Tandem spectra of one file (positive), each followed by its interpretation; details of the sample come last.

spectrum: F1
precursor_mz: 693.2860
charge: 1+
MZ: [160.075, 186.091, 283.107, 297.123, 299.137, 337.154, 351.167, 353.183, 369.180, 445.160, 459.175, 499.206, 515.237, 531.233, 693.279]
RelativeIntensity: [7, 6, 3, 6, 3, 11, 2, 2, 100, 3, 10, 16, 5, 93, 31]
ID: C33H45N2O14+; most likely C33H44N2O14 as [M+H]+. No structure assigned. Likely class: Organooxygen compounds. Observed at 4.3 min.
Fragment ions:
- m/z 160.075 C10H10NO+
- m/z 186.091 C12H12NO+
- m/z 297.123 C17H17N2O3+
- m/z 337.154 C20H21N2O3+
- m/z 369.180 C21H25N2O4+
- m/z 459.175 C23H27N2O8+
- m/z 499.206 C26H31N2O8+
- m/z 515.237 C27H35N2O8+
- m/z 531.233 C27H35N2O9+
- m/z 693.279 C33H45N2O14+ (precursor)

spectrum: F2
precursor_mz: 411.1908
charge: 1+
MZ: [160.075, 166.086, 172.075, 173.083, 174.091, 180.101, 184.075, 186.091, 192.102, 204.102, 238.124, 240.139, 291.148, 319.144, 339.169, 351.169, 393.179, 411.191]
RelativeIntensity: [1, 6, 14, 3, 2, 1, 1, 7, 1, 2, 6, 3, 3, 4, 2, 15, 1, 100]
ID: C23H27N2O5+; most likely C23H26N2O5 as [M+H]+. No structure assigned. Observed at 4.5 min.
Fragment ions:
- m/z 160.075 C10H10NO+
- m/z 166.086 C9H12NO2+
- m/z 172.075 C11H10NO+
- m/z 173.083 C11H11NO+•
- m/z 174.091 C11H12NO+
- m/z 180.101 C10H14NO2+
- m/z 184.075 C12H10NO+
- m/z 186.091 C12H12NO+
- m/z 192.102 C11H14NO2+
- m/z 204.102 C12H14NO2+
- m/z 240.139 C16H18NO+
- m/z 291.148 C19H19N2O+
- m/z 319.144 C20H19N2O2+ (loss of C3H8O3)
- m/z 339.169 C20H23N2O3+ (loss of C3H4O2)
- m/z 351.169 C21H23N2O3+ (loss of C2H4O2)
- m/z 393.179 C23H25N2O4+ (loss of H2O)
- m/z 411.191 C23H27N2O5+ (precursor)

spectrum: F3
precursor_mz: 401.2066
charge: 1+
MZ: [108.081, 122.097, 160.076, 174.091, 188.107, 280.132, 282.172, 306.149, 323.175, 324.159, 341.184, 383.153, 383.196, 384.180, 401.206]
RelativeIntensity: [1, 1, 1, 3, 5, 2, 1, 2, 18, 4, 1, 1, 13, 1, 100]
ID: C22H29N2O5+; most likely C22H28N2O5 as [M+H]+. No structure assigned. Observed at 4.2 min.
Fragment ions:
- m/z 174.091 C11H12NO+
- m/z 188.107 C12H14NO+
- m/z 280.132 C18H18NO2+
- m/z 306.149 C20H20NO2+ (loss of C2H9NO3)
- m/z 323.175 C20H23N2O2+ (loss of C2H6O3)
- m/z 324.159 C20H22NO3+ (loss of C2H7NO2)
- m/z 383.196 C22H27N2O4+ (loss of H2O)
- m/z 401.206 C22H29N2O5+ (precursor)

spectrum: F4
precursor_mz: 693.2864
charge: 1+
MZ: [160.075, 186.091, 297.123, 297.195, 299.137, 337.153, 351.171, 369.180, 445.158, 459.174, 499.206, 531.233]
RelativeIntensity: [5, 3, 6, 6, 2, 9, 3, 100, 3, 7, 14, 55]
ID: C33H45N2O14+; most likely C33H44N2O14 as [M+H]+. No structure assigned. Likely class: Organooxygen compounds. Observed at 4.3 min.
Fragment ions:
- m/z 160.075 C10H10NO+
- m/z 297.123 C17H17N2O3+
- m/z 297.195 C19H25N2O+
- m/z 369.180 C21H25N2O4+
- m/z 459.174 C23H27N2O8+
- m/z 499.206 C26H31N2O8+
- m/z 531.233 C27H35N2O9+

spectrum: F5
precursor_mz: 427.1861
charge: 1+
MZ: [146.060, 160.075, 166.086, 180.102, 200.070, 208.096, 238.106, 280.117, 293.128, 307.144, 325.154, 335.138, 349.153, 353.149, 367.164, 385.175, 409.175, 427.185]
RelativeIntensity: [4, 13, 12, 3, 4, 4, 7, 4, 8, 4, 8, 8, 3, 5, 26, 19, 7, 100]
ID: C23H27N2O6+; most likely C23H26N2O6 as [M+H]+. No structure assigned. Observed at 4.3 min.
Fragment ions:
- m/z 146.060 C9H8NO+
- m/z 160.075 C10H10NO+
- m/z 166.086 C9H12NO2+
- m/z 180.102 C10H14NO2+
- m/z 200.070 C12H10NO2+
- m/z 208.096 C11H14NO3+
- m/z 238.106 C12H16NO4+
- m/z 280.117 C14H18NO5+
- m/z 293.128 C18H17N2O2+
- m/z 307.144 C19H19N2O2+
- m/z 325.154 C19H21N2O3+
- m/z 335.138 C20H19N2O3+ (loss of C3H8O3)
- m/z 349.153 C21H21N2O3+ (loss of C2H6O3)
- m/z 353.149 C20H21N2O4+ (loss of C3H6O2)
- m/z 367.164 C21H23N2O4+ (loss of C2H4O2)
- m/z 385.175 C21H25N2O5+ (loss of C2H2O)
- m/z 409.175 C23H25N2O5+ (loss of H2O)
- m/z 427.185 C23H27N2O6+ (precursor)

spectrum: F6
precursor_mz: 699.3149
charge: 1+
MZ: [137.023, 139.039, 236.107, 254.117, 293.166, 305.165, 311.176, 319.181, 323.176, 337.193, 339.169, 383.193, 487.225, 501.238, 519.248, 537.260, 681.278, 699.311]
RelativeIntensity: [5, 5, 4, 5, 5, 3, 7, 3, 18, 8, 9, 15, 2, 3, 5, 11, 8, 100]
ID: Unassigned. Observed at 4.3 min.

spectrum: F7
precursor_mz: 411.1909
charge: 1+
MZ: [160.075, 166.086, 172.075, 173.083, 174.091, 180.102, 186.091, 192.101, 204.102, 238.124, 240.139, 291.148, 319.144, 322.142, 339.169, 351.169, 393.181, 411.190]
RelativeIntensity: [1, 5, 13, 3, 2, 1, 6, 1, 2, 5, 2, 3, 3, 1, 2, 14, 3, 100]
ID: C23H27N2O5+; most likely C23H26N2O5 as [M+H]+. No structure assigned. Observed at 4.5 min.
Fragment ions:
- m/z 160.075 C10H10NO+
- m/z 166.086 C9H12NO2+
- m/z 172.075 C11H10NO+
- m/z 173.083 C11H11NO+•
- m/z 174.091 C11H12NO+
- m/z 180.102 C10H14NO2+
- m/z 186.091 C12H12NO+
- m/z 192.101 C11H14NO2+
- m/z 204.102 C12H14NO2+
- m/z 291.148 C19H19N2O+
- m/z 319.144 C20H19N2O2+ (loss of C3H8O3)
- m/z 339.169 C20H23N2O3+ (loss of C3H4O2)
- m/z 351.169 C21H23N2O3+ (loss of C2H4O2)
- m/z 393.181 C23H25N2O4+ (loss of H2O)
- m/z 411.190 C23H27N2O5+ (precursor)

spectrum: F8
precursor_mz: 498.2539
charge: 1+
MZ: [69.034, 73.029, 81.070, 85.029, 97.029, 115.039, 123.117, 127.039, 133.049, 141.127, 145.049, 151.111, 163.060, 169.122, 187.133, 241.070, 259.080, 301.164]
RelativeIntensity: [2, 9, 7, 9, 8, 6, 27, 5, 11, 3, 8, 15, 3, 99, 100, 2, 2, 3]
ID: C21H40NO12+; most likely C21H36O12 as [M+NH4]+. No structure assigned. Observed at 4.4 min.
Fragment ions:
- m/z 73.029 C3H5O2+
- m/z 81.070 C6H9+
- m/z 85.029 C4H5O2+
- m/z 97.029 C5H5O2+
- m/z 115.039 C5H7O3+
- m/z 123.117 C9H15+
- m/z 127.039 C6H7O3+
- m/z 133.049 C5H9O4+
- m/z 145.049 C6H9O4+
- m/z 151.111 C10H15O+
- m/z 169.122 C10H17O2+
- m/z 187.133 C10H19O3+

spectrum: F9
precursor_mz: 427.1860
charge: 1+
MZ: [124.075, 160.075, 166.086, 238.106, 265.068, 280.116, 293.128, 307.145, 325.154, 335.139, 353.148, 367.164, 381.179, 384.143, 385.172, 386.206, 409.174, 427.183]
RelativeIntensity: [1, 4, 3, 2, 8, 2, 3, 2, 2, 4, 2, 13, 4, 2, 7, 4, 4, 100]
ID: C23H27N2O6+; most likely C23H26N2O6 as [M+H]+. No structure assigned. Observed at 4.1 min.
Fragment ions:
- m/z 124.075 C7H10NO+
- m/z 160.075 C10H10NO+
- m/z 166.086 C9H12NO2+
- m/z 238.106 C12H16NO4+
- m/z 293.128 C18H17N2O2+
- m/z 307.145 C19H19N2O2+
- m/z 325.154 C19H21N2O3+
- m/z 335.139 C20H19N2O3+ (loss of C3H8O3)
- m/z 367.164 C21H23N2O4+ (loss of C2H4O2)
- m/z 381.179 C22H25N2O4+ (loss of CH2O2)
- m/z 384.143 C21H22NO6+ (loss of C2H5N)
- m/z 427.183 C23H27N2O6+ (precursor)

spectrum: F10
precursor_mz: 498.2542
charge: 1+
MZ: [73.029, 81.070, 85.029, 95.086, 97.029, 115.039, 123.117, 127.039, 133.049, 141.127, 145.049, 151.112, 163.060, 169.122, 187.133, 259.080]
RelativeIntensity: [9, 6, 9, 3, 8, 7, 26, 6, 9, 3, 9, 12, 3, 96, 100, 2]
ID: C21H40NO12+; most likely C21H36O12 as [M+NH4]+. No structure assigned. Observed at 4.4 min.
Fragment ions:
- m/z 73.029 C3H5O2+
- m/z 81.070 C6H9+
- m/z 85.029 C4H5O2+
- m/z 97.029 C5H5O2+
- m/z 115.039 C5H7O3+
- m/z 123.117 C9H15+
- m/z 127.039 C6H7O3+
- m/z 133.049 C5H9O4+
- m/z 145.049 C6H9O4+
- m/z 151.112 C10H15O+
- m/z 169.122 C10H17O2+
- m/z 187.133 C10H19O3+

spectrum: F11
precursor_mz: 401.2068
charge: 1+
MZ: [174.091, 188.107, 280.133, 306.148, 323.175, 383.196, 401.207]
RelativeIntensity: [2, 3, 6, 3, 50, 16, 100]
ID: C22H29N2O5+; most likely C22H28N2O5 as [M+H]+. No structure assigned. Observed at 4.1 min.
Fragment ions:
- m/z 174.091 C11H12NO+
- m/z 188.107 C12H14NO+
- m/z 280.133 C18H18NO2+
- m/z 306.148 C20H20NO2+ (loss of C2H9NO3)
- m/z 323.175 C20H23N2O2+ (loss of C2H6O3)
- m/z 383.196 C22H27N2O4+ (loss of H2O)
- m/z 401.207 C22H29N2O5+ (precursor)

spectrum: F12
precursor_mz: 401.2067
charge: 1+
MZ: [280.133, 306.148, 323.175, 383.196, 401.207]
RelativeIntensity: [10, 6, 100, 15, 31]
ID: C22H29N2O5+; most likely C22H28N2O5 as [M+H]+. No structure assigned. Observed at 4.1 min.
Fragment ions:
- m/z 280.133 C18H18NO2+
- m/z 306.148 C20H20NO2+ (loss of C2H9NO3)
- m/z 323.175 C20H23N2O2+ (loss of C2H6O3)
- m/z 383.196 C22H27N2O4+ (loss of H2O)
- m/z 401.207 C22H29N2O5+ (precursor)

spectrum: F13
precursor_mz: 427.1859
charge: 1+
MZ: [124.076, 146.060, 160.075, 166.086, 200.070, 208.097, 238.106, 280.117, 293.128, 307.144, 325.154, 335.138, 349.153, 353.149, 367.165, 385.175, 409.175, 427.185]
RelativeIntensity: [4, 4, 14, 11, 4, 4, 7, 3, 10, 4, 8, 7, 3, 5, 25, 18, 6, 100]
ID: C23H27N2O6+; most likely C23H26N2O6 as [M+H]+. No structure assigned. Observed at 4.3 min.
Fragment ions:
- m/z 124.076 C7H10NO+
- m/z 146.060 C9H8NO+
- m/z 160.075 C10H10NO+
- m/z 166.086 C9H12NO2+
- m/z 200.070 C12H10NO2+
- m/z 208.097 C11H14NO3+
- m/z 238.106 C12H16NO4+
- m/z 280.117 C14H18NO5+
- m/z 293.128 C18H17N2O2+
- m/z 307.144 C19H19N2O2+
- m/z 325.154 C19H21N2O3+
- m/z 335.138 C20H19N2O3+ (loss of C3H8O3)
- m/z 349.153 C21H21N2O3+ (loss of C2H6O3)
- m/z 353.149 C20H21N2O4+ (loss of C3H6O2)
- m/z 367.165 C21H23N2O4+ (loss of C2H4O2)
- m/z 385.175 C21H25N2O5+ (loss of C2H2O)
- m/z 409.175 C23H25N2O5+ (loss of H2O)
- m/z 427.185 C23H27N2O6+ (precursor)

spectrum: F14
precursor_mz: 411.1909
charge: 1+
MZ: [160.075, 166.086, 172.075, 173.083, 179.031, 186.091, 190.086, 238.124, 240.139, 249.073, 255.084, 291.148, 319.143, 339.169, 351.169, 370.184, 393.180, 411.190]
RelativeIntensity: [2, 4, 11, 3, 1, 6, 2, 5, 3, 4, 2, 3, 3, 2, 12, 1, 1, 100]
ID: C23H27N2O5+; most likely C23H26N2O5 as [M+H]+. No structure assigned. Observed at 4.3 min.
Fragment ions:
- m/z 160.075 C10H10NO+
- m/z 166.086 C9H12NO2+
- m/z 172.075 C11H10NO+
- m/z 173.083 C11H11NO+•
- m/z 186.091 C12H12NO+
- m/z 190.086 C11H12NO2+
- m/z 240.139 C16H18NO+
- m/z 291.148 C19H19N2O+
- m/z 319.143 C20H19N2O2+ (loss of C3H8O3)
- m/z 339.169 C20H23N2O3+ (loss of C3H4O2)
- m/z 351.169 C21H23N2O3+ (loss of C2H4O2)
- m/z 393.180 C23H25N2O4+ (loss of H2O)
- m/z 411.190 C23H27N2O5+ (precursor)

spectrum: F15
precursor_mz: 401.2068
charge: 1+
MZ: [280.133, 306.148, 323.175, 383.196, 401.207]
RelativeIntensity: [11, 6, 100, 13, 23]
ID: C22H29N2O5+; most likely C22H28N2O5 as [M+H]+. No structure assigned. Observed at 4.1 min.
Fragment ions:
- m/z 280.133 C18H18NO2+
- m/z 306.148 C20H20NO2+ (loss of C2H9NO3)
- m/z 323.175 C20H23N2O2+ (loss of C2H6O3)
- m/z 383.196 C22H27N2O4+ (loss of H2O)
- m/z 401.207 C22H29N2O5+ (precursor)

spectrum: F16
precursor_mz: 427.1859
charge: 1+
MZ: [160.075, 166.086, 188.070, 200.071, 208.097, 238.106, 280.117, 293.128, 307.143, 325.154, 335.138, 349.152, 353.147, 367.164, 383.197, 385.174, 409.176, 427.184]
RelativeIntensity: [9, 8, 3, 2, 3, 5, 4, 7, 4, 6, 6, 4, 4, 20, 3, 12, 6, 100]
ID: C23H27N2O6+; most likely C23H26N2O6 as [M+H]+. No structure assigned. Observed at 4.3 min.
Fragment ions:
- m/z 160.075 C10H10NO+
- m/z 166.086 C9H12NO2+
- m/z 188.070 C11H10NO2+
- m/z 200.071 C12H10NO2+
- m/z 208.097 C11H14NO3+
- m/z 238.106 C12H16NO4+
- m/z 293.128 C18H17N2O2+
- m/z 307.143 C19H19N2O2+
- m/z 325.154 C19H21N2O3+
- m/z 335.138 C20H19N2O3+ (loss of C3H8O3)
- m/z 349.152 C18H23NO6+•
- m/z 367.164 C21H23N2O4+ (loss of C2H4O2)
- m/z 383.197 C22H27N2O4+ (loss of CO2)
- m/z 385.174 C21H25N2O5+ (loss of C2H2O)
- m/z 409.176 C23H25N2O5+ (loss of H2O)
- m/z 427.184 C23H27N2O6+ (precursor)

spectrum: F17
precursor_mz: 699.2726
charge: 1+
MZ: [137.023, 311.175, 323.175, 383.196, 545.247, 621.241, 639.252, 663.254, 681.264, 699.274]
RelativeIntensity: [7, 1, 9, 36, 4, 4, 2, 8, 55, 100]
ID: Best formula C36H43FN2O9S as [M+H]+; not identified further. Observed at 4.4 min.
Fragment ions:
- m/z 137.023 C7H5O3+
- m/z 323.175 C20H23N2O2+
- m/z 383.196 C22H27N2O4+
- m/z 621.241 C34H38FN2O6S+ (loss of C2H6O3)
- m/z 639.252 C34H40FN2O7S+ (loss of C2H4O2)
- m/z 663.254 C36H40FN2O7S+ (loss of 2 H2O)
- m/z 681.264 C36H42FN2O8S+ (loss of H2O)
- m/z 699.274 C36H44FN2O9S+ (precursor)

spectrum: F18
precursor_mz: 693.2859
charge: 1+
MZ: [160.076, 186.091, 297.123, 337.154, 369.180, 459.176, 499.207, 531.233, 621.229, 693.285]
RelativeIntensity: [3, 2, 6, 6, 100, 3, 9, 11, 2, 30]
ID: C33H45N2O14+; most likely C33H44N2O14 as [M+H]+. No structure assigned. Observed at 4.4 min.
Fragment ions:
- m/z 297.123 C17H17N2O3+
- m/z 337.154 C20H21N2O3+
- m/z 369.180 C21H25N2O4+
- m/z 499.207 C26H31N2O8+
- m/z 531.233 C27H35N2O9+
- m/z 693.285 C33H45N2O14+ (precursor)

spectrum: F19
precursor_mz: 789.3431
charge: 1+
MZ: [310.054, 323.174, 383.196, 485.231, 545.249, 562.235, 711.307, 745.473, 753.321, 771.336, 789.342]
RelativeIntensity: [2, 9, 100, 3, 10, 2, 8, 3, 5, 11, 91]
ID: Unassigned. Observed at 4.5 min.

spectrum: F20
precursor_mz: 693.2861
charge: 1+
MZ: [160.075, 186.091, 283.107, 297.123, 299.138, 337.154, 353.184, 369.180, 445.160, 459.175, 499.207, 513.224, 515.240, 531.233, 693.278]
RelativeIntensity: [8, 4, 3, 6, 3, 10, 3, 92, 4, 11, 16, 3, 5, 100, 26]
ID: C33H45N2O14+; most likely C33H44N2O14 as [M+H]+. No structure assigned. Observed at 4.3 min.
Fragment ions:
- m/z 160.075 C10H10NO+
- m/z 186.091 C12H12NO+
- m/z 297.123 C17H17N2O3+
- m/z 337.154 C20H21N2O3+
- m/z 369.180 C21H25N2O4+
- m/z 459.175 C23H27N2O8+
- m/z 499.207 C26H31N2O8+
- m/z 531.233 C27H35N2O9+
- m/z 693.278 C33H45N2O14+ (precursor)

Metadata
Species: Hedera canariensis
Acquired on: Orbitrap Fusion
Sample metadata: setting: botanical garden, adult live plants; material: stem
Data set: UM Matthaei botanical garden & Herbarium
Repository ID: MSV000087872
